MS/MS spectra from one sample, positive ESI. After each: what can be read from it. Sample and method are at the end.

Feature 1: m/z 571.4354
81.070:71[C6H9+] 93.070:51[C7H9+] 95.086:55[C7H11+] 105.070:42[C8H9+] 107.086:47[C8H11+] 109.101:43[C8H13+] 119.086:42[C9H11+] 131.086:56[C10H11+] 145.101:57[C11H13+] 159.117:57[C12H15+] 173.133:41[C13H17+] 385.310:100[C26H41O2+ loss of C10H18O3] 553.426:95[C36H57O4+ loss of H2O] 571.436:75[C36H59O5+ precursor]
Annotation: Ion formula C36H59O5+; adduct and structure open. (p = 0.96). Observed at 712 s.

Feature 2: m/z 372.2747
79.054:55[C6H7+] 81.070:100[C6H9+] 83.086:39[C6H11+] 91.054:55[C7H7+] 93.070:90[C7H9+] 95.049:45[C6H7O+] 95.086:77[C7H11+] 107.086:60[C8H11+] 109.101:56[C8H13+] 111.081:38[C7H11O+] 119.086:43[C9H11+] 121.101:60[C9H13+] 131.086:38[C10H11+] 133.101:53[C10H13+]
Annotation: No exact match. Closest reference: MG 18:3 ([M+NH4]+ 370.2952), shifted by +1.9793 (+O -CH2). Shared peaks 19, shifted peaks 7. So [M+NH4]+ of C20H34O5. The link is tentative. Observed at 721 s.

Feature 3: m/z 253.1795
79.054:66[C6H7+ loss of C9H18O3] 81.070:39[C6H9+ loss of C9H16O3] 91.054:54[C7H7+ loss of C8H18O3] 93.070:100[C7H9+ loss of C8H16O3] 95.049:27[C6H7O+ loss of C9H18O2] 95.086:29[C7H11+ loss of C8H14O3] 105.070:44[C8H9+ loss of C7H16O3] 119.086:29[C9H11+ loss of C6H14O3] 129.070:27[C10H9+ loss of C5H16O3] 147.117:81[C11H15+ loss of C4H10O3] 161.133:36[C12H17+ loss of C3H8O3] 171.117:65[C13H15+ loss of C2H10O3] 189.127:27[C13H17O+ loss of C2H8O2] 207.138:33[C13H19O2+ loss of C2H6O]
Annotation: Ion formula C15H25O3+; adduct and structure open. (p = 1.00). Observed at 733 s.

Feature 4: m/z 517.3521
79.054:44[C6H7+] 81.070:63[C6H9+] 91.054:32[C7H7+] 93.070:52[C7H9+] 95.086:46[C7H11+] 97.101:32[C7H13+] 105.070:33[C8H9+] 107.086:39[C8H11+] 109.101:30[C8H13+] 119.086:36[C9H11+] 121.101:35[C9H13+] 131.086:31[C10H11+] 499.342:65[C31H47O5+ loss of H2O] 517.354:100[C31H49O6+ precursor]
Annotation: Ion formula C31H49O6+; adduct and structure open. (p = 0.98). Observed at 733 s.

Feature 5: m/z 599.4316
79.054:84[C6H7+] 81.070:91[C6H9+] 91.054:53[C7H7+] 93.070:100[C7H9+] 95.086:65[C7H11+] 105.070:60[C8H9+] 107.086:51[C8H11+] 109.101:39[C8H13+] 119.086:57[C9H11+] 121.101:58[C9H13+] 133.101:52[C10H13+] 275.200:72[C18H27O2+] 307.226:48[C19H31O3+] 599.430:44[C37H59O6+ precursor]
Annotation: The ion is best explained as C37H59O6+. Observed at 736 s.

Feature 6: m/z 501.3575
79.054:49[C6H7+] 81.070:51[C6H9+] 91.054:26[C7H7+] 93.070:62[C7H9+] 95.086:21[C7H11+] 105.070:100[C8H9+] 107.086:25[C8H11+] 119.086:13[C9H11+] 121.101:35[C9H13+] 131.086:14[C10H11+] 133.101:15[C10H13+] 149.133:17[C11H17+] 159.117:14[C12H15+] 501.358:68[C31H49O5+ precursor]
Annotation: Ion formula C31H49O5+; adduct and structure open. (p = 0.91). Observed at 736 s.

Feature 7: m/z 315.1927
71.086:7[C5H11+] 72.089:3 81.070:4[C6H9+] 82.073:2 83.086:3[C6H11+] 85.101:4[C6H13+] 95.086:6[C7H11+] 96.089:3 105.070:2[C8H9+] 109.101:3[C8H13+] 133.065:3[C9H9O+ loss of C9H19NaO2] 258.251:2 269.129:2 315.193:100[C18H28NaO3+ precursor]
Annotation: Ion formula C18H28NaO3+; adduct and structure open. This ion alone may not settle the call. (p = 0.97). Observed at 736 s.

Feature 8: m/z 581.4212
79.054:75[C6H7+] 81.070:78[C6H9+] 91.054:49[C7H7+] 93.070:81[C7H9+] 95.086:44[C7H11+] 105.070:45[C8H9+] 107.086:40[C8H11+] 119.086:49[C9H11+] 121.101:51[C9H13+] 131.086:32[C10H11+] 133.101:43[C10H13+] 145.101:50[C11H13+] 275.200:80[C18H27O2+] 581.420:100[C37H57O5+ precursor]
Annotation: Formula only (level 4): ion C37H57O5+; adduct uncertain. Observed at 737 s.

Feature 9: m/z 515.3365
79.054:48[C6H7+] 81.070:26[C6H9+] 91.054:16[C7H7+] 93.070:62[C7H9+] 95.086:37[C7H11+] 107.086:32[C8H11+] 119.086:17[C9H11+] 121.101:36[C9H13+] 135.117:57[C10H15+] 145.101:37[C11H13+] 163.112:72[C11H15O+] 181.122:15[C11H17O2+] 227.128:100[C12H19O4+] 515.337:46[C31H47O6+ precursor]
Annotation: Ion formula C31H47O6+; adduct and structure open. (p = 0.93). Observed at 743 s.

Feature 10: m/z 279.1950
79.054:40[C6H7+] 81.070:100[C6H9+ loss of C11H18O3] 93.070:32[C7H9+ loss of C10H18O3] 95.086:97[C7H11+ loss of C10H16O3] 107.086:33[C8H11+ loss of C9H16O3] 109.101:35[C8H13+ loss of C9H14O3] 111.081:38[C7H11O+ loss of C10H16O2] 121.101:16[C9H13+ loss of C8H14O3] 123.117:19[C9H15+ loss of C8H12O3] 131.086:26[C10H11+ loss of C7H16O3] 143.070:45[C7H11O3+ loss of C10H16] 145.101:17[C11H13+ loss of C6H14O3] 149.096:39[C10H13O+ loss of C7H14O2] 201.164:26[C15H21+ loss of C2H6O3]
Annotation: Ion formula C17H27O3+; adduct and structure open. (p = 1.00). Observed at 747 s.

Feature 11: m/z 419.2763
153.055:7[C8H9O3+] 341.246:3 361.236:6 369.240:100 387.251:62[C22H36NaO4+ loss of CH4O] 401.267:26[C23H38NaO4+ loss of H2O] 419.278:96[C23H40NaO5+ precursor]
Annotation: C23H40NaO5+; most likely C23H40O5 as [M+Na]+. No structure assigned. Class: Fatty Acyls. (p = 0.97). Observed at 748 s.

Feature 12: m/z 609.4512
81.070:26[C6H9+] 93.070:19[C7H9+] 95.086:26[C7H11+] 107.086:16[C8H11+] 119.086:16[C9H11+] 145.101:18[C11H13+] 157.101:19[C12H13+] 169.101:21[C13H13+] 171.117:17[C13H15+] 183.117:20[C14H15+] 197.133:16[C15H17+] 517.404:21[C36H53O2+ loss of C3H8O3] 591.443:21[C39H59O4+ loss of H2O] 609.452:100[C39H61O5+ precursor]
Annotation: Ion formula C39H61O5+; adduct and structure open. (p = 0.95). Observed at 754 s.

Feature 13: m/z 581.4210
79.054:20[C6H7+] 81.070:25[C6H9+] 93.070:23[C7H9+] 95.086:26[C7H11+] 105.070:19[C8H9+] 119.086:21[C9H11+] 121.101:17[C9H13+] 133.101:17[C10H13+] 145.101:23[C11H13+] 171.117:18[C13H15+] 183.117:19[C14H15+] 489.373:21 563.409:17 581.420:100[C37H57O5+ precursor]
Annotation: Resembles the [M+H-H2O]+ spectrum of Alisol F 24-acetate (CC(=O)OC(C1CC(C)C2=C3CC(O)C4C5(C)CCC(=O)C(C)(C)C5CCC4(C)C3(C)CC2O1)C(C)(C)O, m/z 513.3575); the precursor differs by +C5H8. (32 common, 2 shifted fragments) That gives C37H57O5+. The scaffold is a hypothesis. Observed at 763 s.

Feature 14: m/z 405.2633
81.070:13[C6H9+] 91.054:10[C7H7+] 93.070:11[C7H9+] 95.086:10[C7H11+] 105.070:10[C8H9+] 119.086:13[C9H11+] 131.086:11[C10H11+] 145.102:9[C11H13+] 157.102:10[C12H13+] 313.215:14[C21H29O2+ loss of C3H8O3] 323.200:39[C22H27O2+ loss of C2H10O3] 341.211:100[C22H29O3+ loss of C2H8O2] 359.222:16[C22H31O4+ loss of C2H6O] 405.262:29[C24H37O5+ precursor]
Annotation: Ion formula C24H37O5+; adduct and structure open. (p = 1.00). Observed at 764 s.

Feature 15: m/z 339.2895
71.086:7[C5H11+] 79.054:13[C6H7+] 81.070:34[C6H9+] 83.086:33[C6H11+] 93.070:21[C7H9+] 95.086:35[C7H11+] 97.101:23[C7H13+] 107.086:15[C8H11+] 109.101:16[C8H13+] 121.101:18[C9H13+] 135.117:17[C10H15+] 149.132:9[C11H17+ loss of C10H22O3] 293.202:17 339.290:100[C21H39O3+ precursor]
Annotation: Ion formula C21H39O3+; adduct and structure open. (p = 1.00). Observed at 768 s.

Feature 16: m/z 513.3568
79.054:100[C6H7+] 81.070:48[C6H9+] 91.054:59[C7H7+] 93.070:100[C7H9+] 95.049:23[C6H7O+] 95.086:35[C7H11+] 105.070:46[C8H9+] 107.086:21[C8H11+] 119.086:32[C9H11+] 121.101:39[C9H13+] 147.117:37[C11H15+] 171.117:29[C13H15+] 207.138:21 513.358:69[C32H49O5+ precursor]
Annotation: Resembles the [M+H]+ spectrum of Enoxolone (CC1(C(=O)O)CCC2(C)CCC3(C)C(=C2C1)CC(=O)C1C2(C)CCC(O)C(C)(C)C2CCC13C, m/z 471.3469); the precursor differs by +C2H2O. 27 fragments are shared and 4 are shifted. So [M+H]+ of C32H48O5. Treat the relationship as a lead only. Observed at 790 s.

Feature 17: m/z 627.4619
79.054:58[C6H7+] 81.070:100[C6H9+] 93.070:80[C7H9+] 95.086:80[C7H11+] 97.065:71[C6H9O+] 105.070:58[C8H9+] 107.086:73[C8H11+] 119.086:60[C9H11+] 133.101:54[C10H13+] 145.101:57[C11H13+] 149.096:67[C10H13O+] 275.200:76[C18H27O2+] 335.258:62[C21H35O3+] 609.452:53
Annotation: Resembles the [M+H]+ spectrum of DG 36:6 (m/z 613.4827); the precursor differs by +O -H2. (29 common, 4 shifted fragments) Likely C39H62O6, observed as [M+H]+. Most simply CH2 oxidized to a carbonyl, position undetermined. The scaffold is a hypothesis. Observed at 792 s.

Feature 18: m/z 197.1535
71.049:11[C4H7O+ loss of C8H14O] 79.054:17[C6H7+ loss of C6H14O2] 81.070:82[C6H9+ loss of C6H12O2] 83.049:45[C5H7O+ loss of C7H14O] 91.054:35[C7H7+ loss of C5H14O2] 93.070:24[C7H9+ loss of C5H12O2] 95.049:9[C6H7O+ loss of C6H14O] 105.070:50[C8H9+ loss of C4H12O2] 107.086:49[C8H11+ loss of C4H10O2] 109.065:14[C7H9O+ loss of C5H12O] 109.101:100[C8H13+ loss of C4H8O2] 123.117:31[C9H15+ loss of C3H6O2] 133.101:94[C10H13+ loss of C2H8O2] 151.112:49[C10H15O+ loss of C2H6O]
Annotation: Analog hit: 3-hydroxy-4-decenoic acid | CCCCCC=CC(O)CC(=O)O | [M+H-H2O]+ | delta +28.0313 | +C2H4. 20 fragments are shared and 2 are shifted. Ion formula C12H21O2+. Likely change: C2H4 more (chain two carbons longer, or two methyls). Observed at 793 s.

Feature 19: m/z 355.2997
81.070:32[C6H9+] 93.070:17[C7H9+] 95.049:26[C6H7O+] 95.086:36[C7H11+] 105.070:16[C8H9+] 107.086:26[C8H11+] 109.101:34[C8H13+] 119.086:20[C9H11+] 121.101:21[C9H13+] 123.117:19[C9H15+] 135.117:18[C10H15+] 149.133:16[C11H17+] 337.289:26[C25H37+ loss of H2O] 355.300:100[C25H39O+ precursor]
Annotation: Ion formula C25H39O+; adduct and structure open. (p = 0.99). Observed at 803 s.

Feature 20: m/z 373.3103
81.070:85[C6H9+] 93.070:35[C7H9+] 95.049:66[C6H7O+] 95.086:100[C7H11+] 107.086:47[C8H11+] 109.101:92[C8H13+] 119.086:25[C9H11+] 121.101:40[C9H13+] 123.117:48[C9H15+] 135.117:41[C10H15+] 149.133:45[C11H17+] 177.164:24[C13H21+ loss of C12H20O2] 355.300:35[C25H39O+ loss of H2O] 373.311:87[C25H41O2+ precursor]
Annotation: Ion formula C25H41O2+; adduct and structure open. (p = 0.99). Observed at 803 s.

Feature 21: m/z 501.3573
79.054:72[C6H7+] 81.070:71[C6H9+] 91.054:32[C7H7+] 93.070:92[C7H9+] 95.086:27[C7H11+] 105.070:19[C8H9+] 107.086:35[C8H11+] 119.086:14[C9H11+] 121.101:50[C9H13+] 131.086:16[C10H11+] 133.101:19[C10H13+] 149.133:24[C11H17+] 159.117:19[C12H15+] 501.358:100[C31H49O5+ precursor]
Annotation: Ion formula C31H49O5+; adduct and structure open. (p = 0.91). Observed at 805 s.

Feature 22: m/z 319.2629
79.054:28[C6H7+] 81.070:29[C6H9+] 91.054:12[C7H7+] 93.070:49[C7H9+] 95.086:25[C7H11+] 105.070:12[C8H9+] 107.086:39[C8H11+] 119.086:13[C9H11+] 121.101:36[C9H13+ loss of C12H22O2] 133.101:12[C10H13+ loss of C11H22O2] 135.117:50[C10H15+ loss of C11H20O2] 149.133:34[C11H17+ loss of C10H18O2] 277.216:100[C18H29O2+ loss of C3H6] 319.263:36[C21H35O2+ precursor]
Annotation: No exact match. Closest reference: FA 18:3;O ([M+H-H2O]+ 277.2162), shifted by +42.0470 (+C3H6). (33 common, 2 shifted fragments) That gives C21H35O2+. Suggests C3H6 more (longer chain). Treat the relationship as a lead only. Observed at 811 s.

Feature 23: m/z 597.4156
79.054:46[C6H7+] 81.070:25[C6H9+] 91.054:20[C7H7+] 93.070:42[C7H9+] 95.086:17[C7H11+] 105.070:16[C8H9+] 107.086:16[C8H11+] 119.086:15[C9H11+] 121.101:24[C9H13+] 131.086:13[C10H11+] 223.133:19[C13H19O3+] 273.185:13[C18H25O2+] 291.195:100[C18H27O3+] 597.416:52[C37H57O6+ precursor]
Annotation: Ion formula probably C37H57O6+. (p = 0.81). Observed at 815 s.

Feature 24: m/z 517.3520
79.054:62[C6H7+] 81.034:44[C5H5O+] 81.070:56[C6H9+] 83.086:33[C6H11+] 91.054:36[C7H7+] 93.070:66[C7H9+] 95.086:38[C7H11+] 105.070:40[C8H9+] 119.086:35[C9H11+] 121.101:40[C9H13+] 193.122:38[C12H17O2+] 262.253:51 499.342:41[C31H47O5+ loss of H2O] 517.352:100[C31H49O6+ precursor]
Annotation: Ion formula C31H49O6+; adduct and structure open. (p = 0.98). Observed at 815 s.

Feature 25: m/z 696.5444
79.054:7 81.070:9 91.054:7[C7H7+] 93.070:10[C7H9+] 94.065:10[C6H8N+] 95.086:7[C7H11+] 107.086:6[C8H11+] 119.086:6[C9H11+] 121.101:6[C9H13+] 262.253:100[C18H32N+] 280.263:6[C18H34NO+] 293.211:14 516.478:16[C34H62NO2+ loss of C6H12O6] 518.493:6[C34H64NO2+ loss of C6H10O6]
Annotation: [M+H]+ of C40H73NO8. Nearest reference: HexCer 18:2;O2/16:1; the fit is partial. Observed at 821 s.

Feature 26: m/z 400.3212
81.070:5[C6H9+] 91.054:3[C7H7+] 93.070:6[C7H9+] 95.086:4[C7H11+] 121.065:100[C8H9O+] 138.091:24[C8H12NO+] 400.321:15[C26H42NO2+ precursor]
Annotation: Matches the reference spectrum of FA 18:2 amide of tyramine: C26H41NO2, ion [M+H]+. Observed at 823 s.

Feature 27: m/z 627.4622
79.054:59[C6H7+] 81.070:100[C6H9+] 91.054:44[C7H7+] 93.070:73[C7H9+] 95.086:73[C7H11+] 105.070:52[C8H9+] 107.086:51[C8H11+] 119.086:50[C9H11+] 121.101:42[C9H13+] 133.101:41[C10H13+] 275.200:67[C18H27O2+] 335.258:53[C21H35O3+] 609.452:41[C39H61O5+ loss of H2O] 627.466:44[C39H63O6+ precursor]
Annotation: Ion formula probably C39H63O6+. (p = 0.76). Observed at 838 s.

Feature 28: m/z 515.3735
79.054:41[C6H7+] 81.070:38[C6H9+] 91.054:24[C7H7+] 93.070:61[C7H9+] 95.086:29[C7H11+] 105.070:17[C8H9+] 107.086:34[C8H11+] 117.070:13[C9H9+] 119.086:17[C9H11+] 121.101:20[C9H13+] 131.086:16[C10H11+] 135.117:41[C10H15+] 145.101:22[C11H13+] 515.373:100[C32H51O5+ precursor]
Annotation: Ion formula C32H51O5+; adduct and structure open. (p = 0.99). Observed at 839 s.

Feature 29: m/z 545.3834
71.086:22[C5H11+] 79.054:49[C6H7+] 81.070:74[C6H9+] 91.054:37[C7H7+] 93.070:77[C7H9+] 95.086:40[C7H11+] 105.070:27[C8H9+] 107.086:46[C8H11+] 121.101:37[C9H13+] 135.117:38[C10H15+] 149.133:22[C11H17+] 179.143:100[C12H19O+] 277.216:59[C18H29O2+] 545.385:96[C33H53O6+ precursor]
Annotation: Ion formula C33H53O6+; adduct and structure open. (p = 0.91). Observed at 847 s.

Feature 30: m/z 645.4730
79.054:57[C6H7+] 81.070:99[C6H9+] 91.054:54[C7H7+] 93.070:89[C7H9+] 95.086:72[C7H11+] 105.070:51[C8H9+] 107.086:67[C8H11+] 119.086:47[C9H11+] 135.117:44[C10H15+] 179.143:50[C12H19O+] 277.216:47[C18H29O2+] 293.211:72[C18H29O3+] 627.461:100[C39H63O6+ loss of H2O] 645.474:80[C39H65O7+ precursor]
Annotation: Ion formula probably C39H65O7+. (p = 0.55). Observed at 849 s.

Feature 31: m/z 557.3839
79.054:40[C6H7+] 81.070:93[C6H9+] 91.054:58[C7H7+] 93.070:57[C7H9+] 95.086:40[C7H11+] 105.070:63[C8H9+] 107.086:40[C8H11+] 109.101:60[C8H13+] 131.086:41[C10H11+] 133.101:100[C10H13+] 151.112:54[C10H15O+] 447.289:42 465.299:48 511.341:46[C32H47O5+ loss of C2H6O]
Annotation: Ion formula C34H53O6+; adduct and structure open. (p = 0.98). Observed at 854 s.

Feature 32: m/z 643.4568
79.054:48[C6H7+] 81.070:70[C6H9+] 91.054:39[C7H7+] 93.070:69[C7H9+] 95.086:60[C7H11+] 105.070:45[C8H9+] 107.086:53[C8H11+] 121.101:44[C9H13+] 133.101:38[C10H13+] 135.117:39[C10H15+] 179.143:64[C12H19O+] 277.216:38[C18H29O2+] 293.211:80[C18H29O3+] 643.457:100[C39H63O7+ precursor]
Annotation: Ion formula C39H63O7+; adduct and structure open. (p = 0.96). Observed at 855 s.

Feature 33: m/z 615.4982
79.054:30[C6H7+] 81.070:76[C6H9+] 93.070:51[C7H9+] 95.086:76[C7H11+] 105.070:48[C8H9+] 107.085:44[C8H11+] 109.101:42[C8H13+] 119.086:45[C9H11+] 121.101:49[C9H13+] 131.086:31[C10H11+] 133.101:45[C10H13+] 145.101:32[C11H13+] 159.117:37[C12H15+] 615.501:100[C39H67O5+ precursor]
Annotation: C39H67O5+; most likely C39H66O5 as [M+H]+. No structure assigned. (p = 0.92). Observed at 858 s.

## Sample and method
Organism: Solanum lycopersicum
Instrument: Q Exactive
Method: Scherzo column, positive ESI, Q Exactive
Material: Leaves
Extract: methanol-water (1:1)
Dataset: Tomato Endophyte Positive Mode
Tags: Tomato, Endophyte
